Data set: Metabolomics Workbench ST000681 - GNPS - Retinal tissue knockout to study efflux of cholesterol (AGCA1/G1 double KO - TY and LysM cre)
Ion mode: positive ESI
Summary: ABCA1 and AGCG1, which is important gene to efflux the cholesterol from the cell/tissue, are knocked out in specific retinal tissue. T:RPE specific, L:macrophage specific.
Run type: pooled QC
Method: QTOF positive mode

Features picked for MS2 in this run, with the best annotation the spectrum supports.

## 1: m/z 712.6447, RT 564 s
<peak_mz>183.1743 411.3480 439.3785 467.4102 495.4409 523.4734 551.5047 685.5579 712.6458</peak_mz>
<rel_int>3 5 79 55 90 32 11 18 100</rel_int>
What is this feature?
triacylglycerol; TG 40:0; C43H82O6; [M+NH4]+.
Peaks:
- m/z 712.6458 precursor
- m/z 551.5047 C35H67O4+ (loss of C8H19NO2)
- m/z 523.4734 C33H63O4+ (loss of C10H23NO2)
- m/z 495.4409 C31H59O4+
- m/z 467.4102 C29H55O4+
- m/z 439.3785 C27H51O4+
- m/z 411.3480 C25H47O4+

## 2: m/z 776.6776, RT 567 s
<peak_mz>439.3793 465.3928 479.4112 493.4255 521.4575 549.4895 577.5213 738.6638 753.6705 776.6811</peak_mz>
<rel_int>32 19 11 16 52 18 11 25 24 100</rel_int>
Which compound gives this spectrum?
Composition C48H90NO6+; not identified further. Class: Glycerolipids.
Peaks:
- m/z 776.6811 precursor
- m/z 738.6638 C45H88NO6+ (loss of C3H2)
- m/z 577.5213 C37H69O4+ (loss of C11H21NO2)
- m/z 549.4895 C35H65O4+
- m/z 521.4575 C33H61O4+
- m/z 493.4255 C31H57O4+
- m/z 479.4112 C30H55O4+
- m/z 465.3928 C29H53O4+
- m/z 439.3793 C27H51O4+

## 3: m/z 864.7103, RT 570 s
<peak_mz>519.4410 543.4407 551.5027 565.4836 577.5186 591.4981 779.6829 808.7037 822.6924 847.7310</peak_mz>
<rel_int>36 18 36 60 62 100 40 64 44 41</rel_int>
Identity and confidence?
Composition C55H94NO6+; not identified further. Class: Glycerolipids.
Peaks:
- m/z 822.6924 C53H92NO5+ (loss of C2H2O)
- m/z 779.6829 C51H89NO4+•
- m/z 591.4981 C37H67O5+
- m/z 577.5186 C37H69O4+
- m/z 565.4836 C35H65O5+
- m/z 551.5027 C35H67O4+
- m/z 543.4407 C35H59O4+
- m/z 519.4410 C33H59O4+

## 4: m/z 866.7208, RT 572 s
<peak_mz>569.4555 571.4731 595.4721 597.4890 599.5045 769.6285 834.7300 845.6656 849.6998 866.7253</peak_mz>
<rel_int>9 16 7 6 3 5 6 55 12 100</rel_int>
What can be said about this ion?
[M+NH4]+ of TG 52:7, C55H92O6 (rule-based lipid annotation).
Peaks:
- m/z 866.7253 precursor
- m/z 849.6998 C55H93O6+ (loss of NH3)
- m/z 769.6285 C49H85O6+ (loss of C6H11N)
- m/z 599.5045 C39H67O4+
- m/z 597.4890 C39H65O4+
- m/z 595.4721 C39H63O4+
- m/z 571.4731 C37H63O4+
- m/z 569.4555 C37H61O4+

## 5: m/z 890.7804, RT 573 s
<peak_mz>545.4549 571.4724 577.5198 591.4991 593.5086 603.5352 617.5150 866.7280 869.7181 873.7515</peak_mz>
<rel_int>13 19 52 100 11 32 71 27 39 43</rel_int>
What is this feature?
Composition C55H104NO7+; not identified further.
Peaks:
- m/z 873.7515 C55H101O7+ (loss of NH3)
- m/z 617.5150 C39H69O5+
- m/z 603.5352 C39H71O4+
- m/z 591.4991 C37H67O5+
- m/z 577.5198 C37H69O4+
- m/z 545.4549 C35H61O4+

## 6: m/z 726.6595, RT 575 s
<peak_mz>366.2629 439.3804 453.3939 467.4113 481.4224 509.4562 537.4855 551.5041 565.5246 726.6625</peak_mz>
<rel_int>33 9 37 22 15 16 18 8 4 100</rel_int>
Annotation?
Composition C44H88NO6+; not identified further. Class: Glycerolipids.
Peaks:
- m/z 726.6625 precursor
- m/z 551.5041 C35H67O4+ (loss of C9H21NO2)
- m/z 537.4855 C34H65O4+ (loss of C10H23NO2)
- m/z 509.4562 C32H61O4+
- m/z 481.4224 C30H57O4+
- m/z 467.4113 C29H55O4+
- m/z 453.3939 C28H53O4+
- m/z 439.3804 C27H51O4+
- m/z 366.2629 C21H36NO4+

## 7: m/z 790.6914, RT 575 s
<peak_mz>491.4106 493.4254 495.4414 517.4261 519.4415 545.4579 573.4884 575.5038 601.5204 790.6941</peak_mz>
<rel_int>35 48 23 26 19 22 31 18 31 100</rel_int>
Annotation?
[M+NH4]+ of TG 46:3, C49H88O6 (rule-based lipid annotation).
Peaks:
- m/z 790.6941 precursor
- m/z 601.5204 C39H69O4+ (loss of C10H23NO2)
- m/z 575.5038 C37H67O4+
- m/z 573.4884 C37H65O4+
- m/z 545.4579 C35H61O4+
- m/z 519.4415 C33H59O4+
- m/z 517.4261 C33H57O4+
- m/z 495.4414 C31H59O4+
- m/z 493.4254 C31H57O4+
- m/z 491.4106 C31H55O4+

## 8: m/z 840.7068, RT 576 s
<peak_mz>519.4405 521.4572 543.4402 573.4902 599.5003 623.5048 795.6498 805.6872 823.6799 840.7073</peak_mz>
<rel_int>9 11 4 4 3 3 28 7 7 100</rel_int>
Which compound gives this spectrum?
Composition C53H94NO6+; not identified further. Class: Glycerolipids.
Peaks:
- m/z 840.7073 precursor
- m/z 823.6799 C53H91O6+ (loss of NH3)
- m/z 805.6872 C53H91NO4+•
- m/z 795.6498 C51H87O6+ (loss of C2H7N)
- m/z 623.5048 C41H67O4+
- m/z 599.5003 C39H67O4+
- m/z 573.4902 C37H65O4+
- m/z 543.4402 C35H59O4+
- m/z 521.4572 C33H61O4+
- m/z 519.4405 C33H59O4+

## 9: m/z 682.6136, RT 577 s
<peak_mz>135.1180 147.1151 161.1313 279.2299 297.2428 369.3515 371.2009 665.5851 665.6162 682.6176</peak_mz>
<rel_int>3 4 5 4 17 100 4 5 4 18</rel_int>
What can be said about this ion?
[M+NH4]+ of CE 18:2;O, C45H76O3.
Peaks:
- m/z 682.6176 precursor
- m/z 665.5851 C45H77O3+ (loss of NH3)
- m/z 369.3515 C27H45+
- m/z 297.2428 C18H33O3+
- m/z 279.2299 C18H31O2+
- m/z 161.1313 C12H17+

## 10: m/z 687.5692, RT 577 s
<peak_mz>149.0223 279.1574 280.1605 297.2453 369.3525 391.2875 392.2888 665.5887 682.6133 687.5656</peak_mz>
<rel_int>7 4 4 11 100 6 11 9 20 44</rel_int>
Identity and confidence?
[M+Na]+ of CE 18:2;O, C45H76O3. This ion alone may not settle the call.
Peaks:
- m/z 687.5656 precursor
- m/z 369.3525 C27H45+
- m/z 149.0223 C8H5O3+

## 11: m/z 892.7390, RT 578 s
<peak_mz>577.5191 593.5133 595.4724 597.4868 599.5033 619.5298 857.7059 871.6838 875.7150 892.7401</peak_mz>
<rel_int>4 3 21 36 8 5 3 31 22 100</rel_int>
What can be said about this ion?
Level 3: TG 54:8 | C57H94O6 | [M+NH4]+. Only the total of carbons and double bonds is known.
Peaks:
- m/z 892.7401 precursor
- m/z 875.7150 C57H95O6+ (loss of NH3)
- m/z 857.7059 C57H93O5+ (loss of H2O + NH3)
- m/z 619.5298 C39H71O5+
- m/z 599.5033 C39H67O4+
- m/z 597.4868 C39H65O4+
- m/z 595.4724 C39H63O4+
- m/z 593.5133 C37H69O5+
- m/z 577.5191 C37H69O4+

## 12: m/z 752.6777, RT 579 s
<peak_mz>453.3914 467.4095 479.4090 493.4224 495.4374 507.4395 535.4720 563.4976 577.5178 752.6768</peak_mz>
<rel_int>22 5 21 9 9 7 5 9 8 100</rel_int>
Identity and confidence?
Lipid: TG 43:1 (C46H86O6, [M+NH4]+).
Peaks:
- m/z 752.6768 precursor
- m/z 577.5178 C37H69O4+ (loss of C9H21NO2)
- m/z 535.4720 C34H63O4+
- m/z 507.4395 C32H59O4+
- m/z 495.4374 C31H59O4+
- m/z 493.4224 C31H57O4+
- m/z 479.4090 C30H55O4+
- m/z 467.4095 C29H55O4+
- m/z 453.3914 C28H53O4+

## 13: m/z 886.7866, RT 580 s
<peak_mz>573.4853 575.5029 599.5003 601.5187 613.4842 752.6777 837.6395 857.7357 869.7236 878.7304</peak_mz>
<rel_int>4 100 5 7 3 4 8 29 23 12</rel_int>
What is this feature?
[M+NH4]+ of TG 53:4, C56H100O6 (rule-based lipid annotation).
Peaks:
- m/z 601.5187 C39H69O4+
- m/z 599.5003 C39H67O4+
- m/z 575.5029 C37H67O4+

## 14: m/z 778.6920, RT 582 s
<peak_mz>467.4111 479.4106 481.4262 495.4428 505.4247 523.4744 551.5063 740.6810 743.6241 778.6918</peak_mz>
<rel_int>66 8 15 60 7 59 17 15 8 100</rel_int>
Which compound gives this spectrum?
Level 3: TG 45:2 | C48H88O6 | [M+NH4]+. Sum composition; the individual chains are not resolved.
Peaks:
- m/z 778.6918 precursor
- m/z 551.5063 C35H67O4+
- m/z 523.4744 C33H63O4+
- m/z 505.4247 C32H57O4+
- m/z 495.4428 C31H59O4+
- m/z 481.4262 C30H57O4+
- m/z 479.4106 C30H55O4+
- m/z 467.4111 C29H55O4+

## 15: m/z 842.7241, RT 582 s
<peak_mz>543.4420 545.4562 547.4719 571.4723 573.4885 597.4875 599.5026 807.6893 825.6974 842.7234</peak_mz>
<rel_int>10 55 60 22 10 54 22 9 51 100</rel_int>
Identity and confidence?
Level 3: TG 50:5 | C53H92O6 | [M+NH4]+.
Peaks:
- m/z 842.7234 precursor
- m/z 825.6974 C53H93O6+ (loss of NH3)
- m/z 807.6893 C53H91O5+ (loss of H2O + NH3)
- m/z 599.5026 C39H67O4+
- m/z 597.4875 C39H65O4+
- m/z 573.4885 C37H65O4+
- m/z 571.4723 C37H63O4+
- m/z 547.4719 C35H63O4+
- m/z 545.4562 C35H61O4+
- m/z 543.4420 C35H59O4+

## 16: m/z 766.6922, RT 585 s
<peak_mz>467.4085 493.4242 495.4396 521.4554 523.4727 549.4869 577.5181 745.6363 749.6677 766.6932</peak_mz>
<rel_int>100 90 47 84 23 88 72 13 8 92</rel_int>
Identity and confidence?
Lipid: TG 44:1 (C47H88O6, [M+NH4]+).
Peaks:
- m/z 766.6932 precursor
- m/z 749.6677 C47H89O6+ (loss of NH3)
- m/z 577.5181 C37H69O4+ (loss of C10H23NO2)
- m/z 549.4869 C35H65O4+
- m/z 523.4727 C33H63O4+
- m/z 521.4554 C33H61O4+
- m/z 495.4396 C31H59O4+
- m/z 493.4242 C31H57O4+
- m/z 467.4085 C29H55O4+

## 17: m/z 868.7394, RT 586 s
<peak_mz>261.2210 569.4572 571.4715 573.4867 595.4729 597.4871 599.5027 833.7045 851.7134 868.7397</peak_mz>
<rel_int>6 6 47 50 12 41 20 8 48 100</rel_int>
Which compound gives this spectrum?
Lipid: TG 52:6 (C55H94O6, [M+NH4]+).
Peaks:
- m/z 868.7397 precursor
- m/z 851.7134 C55H95O6+ (loss of NH3)
- m/z 833.7045 C55H93O5+ (loss of H2O + NH3)
- m/z 599.5027 C39H67O4+
- m/z 597.4871 C39H65O4+
- m/z 595.4729 C39H63O4+
- m/z 573.4867 C37H65O4+
- m/z 571.4715 C37H63O4+
- m/z 569.4572 C37H61O4+
- m/z 261.2210 C18H29O+

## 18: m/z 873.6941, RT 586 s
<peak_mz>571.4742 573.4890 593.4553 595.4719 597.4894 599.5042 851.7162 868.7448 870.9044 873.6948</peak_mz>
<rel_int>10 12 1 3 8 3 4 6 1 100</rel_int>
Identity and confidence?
Best ion formula, uncertain: C55H94NaO6+.
Peaks:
- m/z 873.6948 precursor
- m/z 597.4894 C39H65O4+
- m/z 573.4890 C37H65O4+
- m/z 571.4742 C37H63O4+

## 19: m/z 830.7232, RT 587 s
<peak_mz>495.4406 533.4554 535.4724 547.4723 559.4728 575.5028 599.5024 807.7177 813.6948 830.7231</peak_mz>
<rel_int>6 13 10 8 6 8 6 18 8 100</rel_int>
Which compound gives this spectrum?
Lipid: TG 49:4 (C52H92O6, [M+NH4]+).
Peaks:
- m/z 830.7231 precursor
- m/z 813.6948 C52H93O6+ (loss of NH3)
- m/z 599.5024 C39H67O4+
- m/z 575.5028 C37H67O4+
- m/z 559.4728 C36H63O4+
- m/z 547.4723 C35H63O4+
- m/z 535.4724 C34H63O4+
- m/z 533.4554 C34H61O4+
- m/z 495.4406 C31H59O4+

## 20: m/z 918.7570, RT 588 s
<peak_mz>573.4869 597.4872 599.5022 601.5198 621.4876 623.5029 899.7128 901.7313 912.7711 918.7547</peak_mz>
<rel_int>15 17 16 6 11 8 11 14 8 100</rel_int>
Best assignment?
[M+NH4]+ of TG 56:9, C59H96O6 (rule-based lipid annotation).
Peaks:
- m/z 918.7547 precursor
- m/z 901.7313 C59H97O6+ (loss of NH3)
- m/z 623.5029 C41H67O4+
- m/z 621.4876 C41H65O4+
- m/z 601.5198 C39H69O4+
- m/z 599.5022 C39H67O4+
- m/z 597.4872 C39H65O4+
- m/z 573.4869 C37H65O4+

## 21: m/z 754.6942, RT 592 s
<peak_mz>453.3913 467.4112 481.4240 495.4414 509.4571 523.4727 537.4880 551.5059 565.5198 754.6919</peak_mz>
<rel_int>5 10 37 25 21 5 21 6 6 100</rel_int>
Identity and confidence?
triacylglycerol; TG 43:0; C46H88O6; [M+NH4]+.
Peaks:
- m/z 754.6919 precursor
- m/z 565.5198 C36H69O4+ (loss of C10H23NO2)
- m/z 551.5059 C35H67O4+
- m/z 537.4880 C34H65O4+
- m/z 523.4727 C33H63O4+
- m/z 509.4571 C32H61O4+
- m/z 495.4414 C31H59O4+
- m/z 481.4240 C30H57O4+
- m/z 467.4112 C29H55O4+
- m/z 453.3913 C28H53O4+

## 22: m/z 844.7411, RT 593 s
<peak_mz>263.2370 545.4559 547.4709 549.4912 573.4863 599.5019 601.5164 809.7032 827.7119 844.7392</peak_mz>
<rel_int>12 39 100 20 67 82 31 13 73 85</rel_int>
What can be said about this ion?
Level 3: TG 50:4 | C53H94O6 | [M+NH4]+.
Peaks:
- m/z 844.7392 precursor
- m/z 827.7119 C53H95O6+ (loss of NH3)
- m/z 809.7032 C53H93O5+ (loss of H2O + NH3)
- m/z 601.5164 C39H69O4+
- m/z 599.5019 C39H67O4+
- m/z 573.4863 C37H65O4+
- m/z 547.4709 C35H63O4+
- m/z 545.4559 C35H61O4+
- m/z 263.2370 C18H31O+

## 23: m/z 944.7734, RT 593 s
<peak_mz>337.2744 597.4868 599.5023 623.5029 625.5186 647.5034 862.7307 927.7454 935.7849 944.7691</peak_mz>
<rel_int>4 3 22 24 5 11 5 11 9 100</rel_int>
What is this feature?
Composition C61H102NO6+; not identified further.
Peaks:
- m/z 944.7691 precursor
- m/z 927.7454 C61H99O6+ (loss of NH3)
- m/z 862.7307 C56H96NO5+ (loss of C5H6O)
- m/z 647.5034 C43H67O4+
- m/z 625.5186 C41H69O4+
- m/z 623.5029 C41H67O4+
- m/z 599.5023 C39H67O4+
- m/z 597.4868 C39H65O4+
- m/z 337.2744 C21H37O3+

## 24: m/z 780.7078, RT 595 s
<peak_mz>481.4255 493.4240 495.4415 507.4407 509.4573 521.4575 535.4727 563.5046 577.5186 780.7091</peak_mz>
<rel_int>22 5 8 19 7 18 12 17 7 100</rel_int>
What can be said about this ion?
Level 3: TG 45:1 | C48H90O6 | [M+NH4]+.
Peaks:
- m/z 780.7091 precursor
- m/z 577.5186 C37H69O4+
- m/z 563.5046 C36H67O4+
- m/z 535.4727 C34H63O4+
- m/z 521.4575 C33H61O4+
- m/z 509.4573 C32H61O4+
- m/z 507.4407 C32H59O4+
- m/z 495.4415 C31H59O4+
- m/z 493.4240 C31H57O4+
- m/z 481.4255 C30H57O4+

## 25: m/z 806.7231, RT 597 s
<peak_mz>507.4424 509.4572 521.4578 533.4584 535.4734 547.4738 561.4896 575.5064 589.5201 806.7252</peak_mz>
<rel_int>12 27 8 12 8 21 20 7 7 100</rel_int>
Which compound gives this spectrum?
[M+NH4]+ of TG 47:2, C50H92O6 (rule-based lipid annotation).
Peaks:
- m/z 806.7252 precursor
- m/z 589.5201 C38H69O4+
- m/z 575.5064 C37H67O4+
- m/z 561.4896 C36H65O4+
- m/z 547.4738 C35H63O4+
- m/z 535.4734 C34H63O4+
- m/z 533.4584 C34H61O4+
- m/z 521.4578 C33H61O4+
- m/z 509.4572 C32H61O4+
- m/z 507.4424 C32H59O4+

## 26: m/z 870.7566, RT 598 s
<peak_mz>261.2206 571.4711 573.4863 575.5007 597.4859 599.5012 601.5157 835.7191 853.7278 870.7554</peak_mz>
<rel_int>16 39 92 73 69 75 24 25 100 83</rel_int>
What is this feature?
triacylglycerol; TG 52:5; C55H96O6; [M+NH4]+.
Peaks:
- m/z 870.7554 precursor
- m/z 853.7278 C55H97O6+ (loss of NH3)
- m/z 835.7191 C55H95O5+ (loss of H2O + NH3)
- m/z 601.5157 C39H69O4+
- m/z 599.5012 C39H67O4+
- m/z 597.4859 C39H65O4+
- m/z 575.5007 C37H67O4+
- m/z 573.4863 C37H65O4+
- m/z 571.4711 C37H63O4+
- m/z 261.2206 C18H29O+

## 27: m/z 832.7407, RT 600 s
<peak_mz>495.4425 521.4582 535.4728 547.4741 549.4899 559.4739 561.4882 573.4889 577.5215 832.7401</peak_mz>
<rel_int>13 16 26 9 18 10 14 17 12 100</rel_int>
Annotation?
triacylglycerol; TG 49:3; C52H94O6; [M+NH4]+.
Peaks:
- m/z 832.7401 precursor
- m/z 577.5215 C37H69O4+
- m/z 573.4889 C37H65O4+
- m/z 561.4882 C36H65O4+
- m/z 559.4739 C36H63O4+
- m/z 549.4899 C35H65O4+
- m/z 547.4741 C35H63O4+
- m/z 535.4728 C34H63O4+
- m/z 521.4582 C33H61O4+
- m/z 495.4425 C31H59O4+

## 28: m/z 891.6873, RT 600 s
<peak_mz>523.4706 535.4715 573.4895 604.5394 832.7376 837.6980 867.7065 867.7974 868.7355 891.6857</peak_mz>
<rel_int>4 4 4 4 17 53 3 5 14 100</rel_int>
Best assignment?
Best ion formula, uncertain: C55H96KO6+.
Peaks:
- m/z 891.6857 precursor
- m/z 837.6980 C54H93O6+ (loss of CH3K)
- m/z 573.4895 C37H65O4+
- m/z 535.4715 C34H63O4+
- m/z 523.4706 C33H63O4+

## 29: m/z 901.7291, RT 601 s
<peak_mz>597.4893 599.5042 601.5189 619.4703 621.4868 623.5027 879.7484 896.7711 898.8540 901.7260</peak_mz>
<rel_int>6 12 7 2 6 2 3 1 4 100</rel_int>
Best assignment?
C57H98NaO6+; most likely C57H98O6 as [M+Na]+. No structure assigned. Class: Glycerolipids.
Peaks:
- m/z 901.7260 precursor
- m/z 597.4893 C39H65O4+

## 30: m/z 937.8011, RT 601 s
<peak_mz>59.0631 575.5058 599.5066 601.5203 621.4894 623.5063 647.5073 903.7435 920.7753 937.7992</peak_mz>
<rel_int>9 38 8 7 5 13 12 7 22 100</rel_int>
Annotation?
Composition C59H105N2O6+; not identified further. This ion alone may not settle the call.
Peaks:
- m/z 937.7992 precursor
- m/z 920.7753 C59H102NO6+ (loss of NH3)
- m/z 647.5073 C39H69NO6+•
- m/z 623.5063 C41H67O4+
- m/z 621.4894 C41H65O4+
- m/z 601.5203 C39H69O4+
- m/z 599.5066 C39H67O4+

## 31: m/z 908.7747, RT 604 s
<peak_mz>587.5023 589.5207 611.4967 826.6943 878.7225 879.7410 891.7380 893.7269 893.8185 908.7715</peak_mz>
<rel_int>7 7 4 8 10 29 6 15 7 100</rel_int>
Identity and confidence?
Composition C58H102NO6+; not identified further. Class: Glycerolipids.
Peaks:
- m/z 908.7715 precursor
- m/z 891.7380 C58H99O6+ (loss of NH3)
- m/z 879.7410 C57H99O6+ (loss of CH3N)
- m/z 878.7225 C56H96NO6+ (loss of C2H6)
- m/z 826.6943 C52H92NO6+ (loss of C6H10)
- m/z 587.5023 C38H67O4+

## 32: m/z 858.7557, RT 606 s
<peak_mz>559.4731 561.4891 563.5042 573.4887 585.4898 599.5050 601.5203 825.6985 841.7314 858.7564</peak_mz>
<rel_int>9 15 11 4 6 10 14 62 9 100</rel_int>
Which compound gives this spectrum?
Level 3: TG 51:4 | C54H96O6 | [M+NH4]+. Only the total of carbons and double bonds is known.
Peaks:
- m/z 858.7564 precursor
- m/z 841.7314 C54H97O6+ (loss of NH3)
- m/z 601.5203 C39H69O4+
- m/z 599.5050 C39H67O4+
- m/z 585.4898 C38H65O4+
- m/z 573.4887 C37H65O4+
- m/z 563.5042 C36H67O4+
- m/z 561.4891 C36H65O4+
- m/z 559.4731 C36H63O4+

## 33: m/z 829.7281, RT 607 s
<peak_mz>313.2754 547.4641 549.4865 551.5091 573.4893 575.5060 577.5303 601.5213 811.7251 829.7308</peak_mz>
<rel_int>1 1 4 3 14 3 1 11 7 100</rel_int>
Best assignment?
C53H97O6+; most likely C53H96O6 as [M+H]+. No structure assigned. Class: Glycerolipids.
Peaks:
- m/z 829.7308 precursor
- m/z 601.5213 C39H69O4+
- m/z 575.5060 C37H67O4+
- m/z 573.4893 C37H65O4+
- m/z 549.4865 C35H65O4+
- m/z 313.2754 C19H37O3+

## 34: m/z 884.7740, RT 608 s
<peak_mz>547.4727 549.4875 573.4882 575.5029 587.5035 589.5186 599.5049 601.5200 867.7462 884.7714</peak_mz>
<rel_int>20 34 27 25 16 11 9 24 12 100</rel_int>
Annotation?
Lipid: TG 53:5 (C56H98O6, [M+NH4]+).
Peaks:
- m/z 884.7714 precursor
- m/z 867.7462 C56H99O6+ (loss of NH3)
- m/z 601.5200 C39H69O4+
- m/z 599.5049 C39H67O4+
- m/z 589.5186 C38H69O4+
- m/z 587.5035 C38H67O4+
- m/z 575.5029 C37H67O4+
- m/z 573.4882 C37H65O4+
- m/z 549.4875 C35H65O4+
- m/z 547.4727 C35H63O4+

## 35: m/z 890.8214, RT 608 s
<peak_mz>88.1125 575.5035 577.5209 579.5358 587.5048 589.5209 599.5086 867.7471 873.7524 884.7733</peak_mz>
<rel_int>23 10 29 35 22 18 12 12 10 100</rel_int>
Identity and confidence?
Formula only (level 4): ion C56H108NO6+; adduct uncertain.
Peaks:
- m/z 589.5209 C38H69O4+
- m/z 579.5358 C37H71O4+
- m/z 577.5209 C37H69O4+
- m/z 575.5035 C37H67O4+
- m/z 88.1125 C5H14N+

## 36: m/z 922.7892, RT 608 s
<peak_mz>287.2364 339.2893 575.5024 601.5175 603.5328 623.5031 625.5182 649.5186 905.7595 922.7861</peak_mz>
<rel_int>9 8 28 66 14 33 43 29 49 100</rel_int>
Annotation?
Level 3: TG 56:7 | C59H100O6 | [M+NH4]+.
Peaks:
- m/z 922.7861 precursor
- m/z 905.7595 C59H101O6+ (loss of NH3)
- m/z 649.5186 C43H69O4+
- m/z 625.5182 C41H69O4+
- m/z 623.5031 C41H67O4+
- m/z 603.5328 C39H71O4+
- m/z 601.5175 C39H69O4+
- m/z 575.5024 C37H67O4+
- m/z 339.2893 C21H39O3+
- m/z 287.2364 C20H31O+

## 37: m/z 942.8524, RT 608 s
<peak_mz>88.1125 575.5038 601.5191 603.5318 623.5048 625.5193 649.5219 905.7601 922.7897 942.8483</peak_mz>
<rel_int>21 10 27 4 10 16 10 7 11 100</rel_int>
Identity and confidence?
Composition C60H112NO6+; not identified further. Class: Glycerolipids.
Peaks:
- m/z 942.8483 precursor
- m/z 649.5219 C39H71NO6+•
- m/z 603.5318 C39H71O4+
- m/z 601.5191 C39H69O4+
- m/z 575.5038 C37H67O4+

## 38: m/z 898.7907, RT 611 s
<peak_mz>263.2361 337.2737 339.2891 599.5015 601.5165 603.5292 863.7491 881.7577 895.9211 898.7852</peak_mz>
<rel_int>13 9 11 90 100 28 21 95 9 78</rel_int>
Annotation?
Level 3: TG 54:5 | C57H100O6 | [M+NH4]+.
Peaks:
- m/z 898.7852 precursor
- m/z 881.7577 C57H101O6+ (loss of NH3)
- m/z 863.7491 C57H99O5+ (loss of H2O + NH3)
- m/z 601.5165 C39H69O4+
- m/z 599.5015 C39H67O4+
- m/z 339.2891 C21H39O3+
- m/z 337.2737 C21H37O3+
- m/z 263.2361 C18H31O+
